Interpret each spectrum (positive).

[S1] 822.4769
608.3444;3
495.2615;5
374.2440;14 <C21H32N3O3+>
364.1663;6 <C21H22N3O3+>
348.1925;11
330.1814;8 <C18H24N3O3+>
329.2224;3
303.1710;7
302.1706;19 <C13H24N3O5+>
275.1753;4 <C16H23N2O2+>
262.1632;7
261.1598;69 <C15H21N2O2+>
235.1080;14 <C12H15N2O3+>
234.1686;11
233.1651;87 <C14H21N2O+>
227.1752;4 <C12H23N2O2+>
216.1426;9
215.1395;98 <C10H19N2O3+>
207.1131;6 <C11H15N2O2+>
199.1805;5 <C11H23N2O+>
185.0924;11 <C8H13N2O3+>
157.0974;9 <C7H13N2O2+>
121.0844;5
120.0809;86
87.0999;4
86.0966;100 <C5H12N+>
70.0655;48 <C4H8N+>
69.0703;4
Annotation: C43H64N7O9+; most likely C43H63N7O9 as [M+H]+. No structure assigned. Observed at 205 s.

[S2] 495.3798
495.3799;100 <C28H51N2O5+ precursor>
478.3721;4
477.3690;11 <C28H49N2O4+ (H2O lost)>
460.3609;3
459.3588;14 <C28H47N2O3+ (2 H2O lost)>
442.3497;5
441.3488;19 <C28H45N2O2+ (3 H2O lost)>
424.3423;4
423.3375;11 <C28H43N2O+ (H8O4 lost)>
394.3110;6 <C27H40NO+>
337.2526;7
319.2424;5
279.2319;4 <C18H31O2+>
227.1434;3 <C16H19O+>
213.1639;3 <C16H21+>
199.1484;2 <C15H19+>
184.0736;7 <C9H12O4+•>
141.1021;2 <C7H13N2O+>
107.0855;2 <C8H11+>
105.1025;7 <C4H13N2O+>
104.1069;4 <C5H14NO+>
95.0857;3 <C7H11+>
88.0759;17 <C4H10NO+>
87.0921;4 <C4H11N2+>
86.0967;6 <C5H12N+>
81.0701;3 <C6H9+>
70.0656;46 <C4H8N+>
58.0657;3 <C3H8N+>
Annotation: C28H51N2O5+; most likely C28H50N2O5 as [M+H]+. No structure assigned. Class: Steroids and steroid derivatives. Observed at 205 s.
Candidates for C28H50N2O5 [M+H]+, with the chance of each: CC(CCC(=O)NCC(O)CCN)C1CCC2C3C(O)CC4CC(O)CCC4(C)C3CC(O)C12C (in silico) 12%; none of these 88%

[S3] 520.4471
520.4480;100 <C31H58N3O3+ precursor>
504.4246;10
503.4212;22 <C31H55N2O3+ (NH3 lost)>
449.3745;6 <C27H49N2O3+ (C4H9N lost)>
433.3528;8
432.3477;32 <C27H46NO3+ (C4H12N2 lost)>
431.3631;4 <C27H47N2O2+ (C4H11NO lost)>
415.3414;4
414.3368;12
396.3275;4
177.0547;1
173.1327;1
159.1169;1
145.1008;2 <C11H13+>
137.0598;2 <C8H9O2+>
133.1012;1
131.0857;1
120.0809;5
119.0859;2
112.1122;1
112.0761;1
107.0855;2
95.0858;2
86.0965;6 <C5H12N+>
84.0809;3 <C5H10N+>
81.0703;1
72.0812;41 <C4H10N+>
70.0656;8 <C4H8N+>
Annotation: C31H58N3O3+; most likely C31H57N3O3 as [M+H]+. No structure assigned. Class: Steroids and steroid derivatives. Observed at 206 s.
Candidates for C31H57N3O3 [M+H]+, with the chance of each: CC(CCC(=O)NCCCNCCCCN)C1CCC2C3CC(O)C4CC(O)CCC4(C)C3CCC12C (in silico) 13%; CC(CCC(=O)NCCCCNCCCN)C1CCC2C3CCC4CC(O)CCC4(C)C3CC(O)C12C (in silico) 6%; CC(CCC(=O)NCCCNCCCCN)C1CCC2C3C(O)CC4CC(O)CCC4(C)C3CCC12C (in silico) 3%; none of these 78%

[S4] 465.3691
465.3688;100 <C27H49N2O4+ precursor>
449.3467;2
448.3475;10
447.3581;13
431.3342;3
430.3334;11 <C27H44NO3+ (H2O + NH3 lost)>
429.3480;14
413.3242;7
412.3210;21 <C27H42NO2+ (2 H2O + NH3 lost)>
411.3375;9 <C27H43N2O+ (3 H2O lost)>
395.3141;13
394.3108;38 <C27H40NO+ (H9NO3 lost)>
337.2529;3 <C24H33O+>
320.2471;1
319.2420;5 <C24H31+>
311.2364;2
295.2414;2
293.2269;3
209.1332;2 <C16H17+>
157.1337;2 <C8H17N2O+>
152.0566;2
140.1068;2 <C8H14NO+>
114.0915;7 <C6H12NO+>
112.0758;15 <C6H10NO+>
86.0965;1
81.0702;1 <C6H9+>
75.0920;4 <C3H11N2+>
58.0656;4 <C3H8N+>
Annotation: C27H48N2O4, [M+H]+: 1,3-diaminopropane-CA or an isomer (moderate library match). CC(CCC(=O)NCCCN)C1CCC2C3C(O)CC4CC(O)CCC4(C)C3CC(O)C12C. Observed at 207 s.

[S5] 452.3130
452.3128;100 <C24H42N3O5+ precursor>
408.3273;1
407.3123;3
406.3072;16 <C23H40N3O3+ (CH2O2 lost)>
233.1652;2
159.1171;2
157.0806;2
156.0771;32 <C6H10N3O2+>
140.0705;2
121.1012;2
120.0807;3
112.0870;5 <C5H10N3+>
111.0745;3
110.0715;52 <C5H8N3+>
109.1013;2
95.0855;3 <C7H11+>
95.0606;6 <C5H7N2+>
93.0701;2
86.0968;4
84.0811;2
83.0607;3 <C4H7N2+>
81.0703;3 <C6H9+>
70.0655;2
69.0701;2
69.0339;2
67.0547;2
Annotation: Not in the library, but it fragments like FA 18:2 amide of histidine offset by +34.0055 = +H2O2. 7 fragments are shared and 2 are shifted. Ion C24H42N3O5+, neutral C24H41N3O5. The formula is firmer than the structure. Observed at 208 s.

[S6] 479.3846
479.3849;100 <C28H51N2O4+ precursor>
462.3777;4
461.3740;11 <C28H49N2O3+ (H2O lost)>
444.3670;5
443.3634;14 <C28H47N2O2+ (2 H2O lost)>
426.3564;7
425.3532;20 <C28H45N2O+ (3 H2O lost)>
409.3294;4
408.3264;11 <C28H42NO+ (H9NO3 lost)>
337.2519;4
319.2428;3
295.2421;1
293.2271;2
227.1794;2 <C17H23+>
227.1434;2 <C16H19O+>
213.1641;2 <C16H21+>
209.1322;2 <C16H17+>
199.1487;2 <C15H19+>
185.1323;1 <C14H17+>
171.1487;1 <C9H19N2O+>
159.1167;1 <C12H15+>
154.1229;3 <C9H16NO+>
128.1072;6 <C7H14NO+>
126.0914;2 <C7H12NO+>
100.0758;3 <C5H10NO+>
89.1075;5 <C4H13N2+>
72.0812;36 <C4H10N+>
70.0655;4
Annotation: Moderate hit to Putrescine-CA, CC(CCC(=O)NCCCCN)C1CCC2C3C(O)CC4CC(O)CCC4(C)C3CC(O)C12C; C28H50N2O4 as [M+H]+. The formula is firmer than the structure. Observed at 209 s.

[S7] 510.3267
448.3454;19
355.0825;36
295.2269;31
278.2198;20
277.2162;100 <C18H29O2+>
213.1487;25 <C12H21O3+>
195.1378;31 <C12H19O2+>
189.1124;55 <C9H17O4+>
173.1177;35 <C9H17O3+>
161.1329;25 <C12H17+>
155.1069;18 <C9H15O2+>
151.1119;31 <C10H15O+>
149.1328;21 <C11H17+>
133.1014;18 <C10H13+>
127.0388;28 <C6H7O3+>
125.0964;35 <C8H13O+>
120.0657;21
119.0857;16 <C9H11+>
109.1014;22 <C8H13+>
107.0856;17 <C8H11+>
99.0807;33 <C6H11O+>
97.1014;27 <C7H13+>
95.0858;18 <C7H11+>
93.0699;19 <C7H9+>
85.0286;22 <C4H5O2+>
81.0701;34 <C6H9+>
71.0859;26 <C5H11+>
67.0546;22 <C5H7+>
Annotation: Ion formula C24H48NO10+; adduct and structure open. Observed at 209 s.

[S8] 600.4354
600.4365;100 <C33H59N3NaO5+ precursor>
491.8762;4
229.1553;4 <C11H21N2O3+>
192.0762;3 <C9H10N3O2+>
181.2073;3
137.0601;12 <C8H9O2+>
124.0756;3 <C7H10NO+>
120.0809;7
116.0709;6 <C5H10NO2+>
97.0653;3 <C6H9O+>
86.0966;31 <C5H12N+>
84.0811;11 <C5H10N+>
84.0446;3 <C4H6NO+>
81.0704;4 <C6H9+>
72.0811;11 <C4H10N+>
71.0691;3
70.0656;44 <C4H8N+>
Annotation: C33H59N3NaO5+; most likely C33H59N3O5 as [M+Na]+. No structure assigned. Class: Steroids and steroid derivatives. This ion alone may not settle the call. Observed at 210 s.

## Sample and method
Source: Mus musculus
MS platform: QExactive
Material: feces
Time: 2 weeks
Strain: DBA/2J
Project: Mouse Paroxetine administration
Keywords: fecal metabolome, paroxetine, mouse
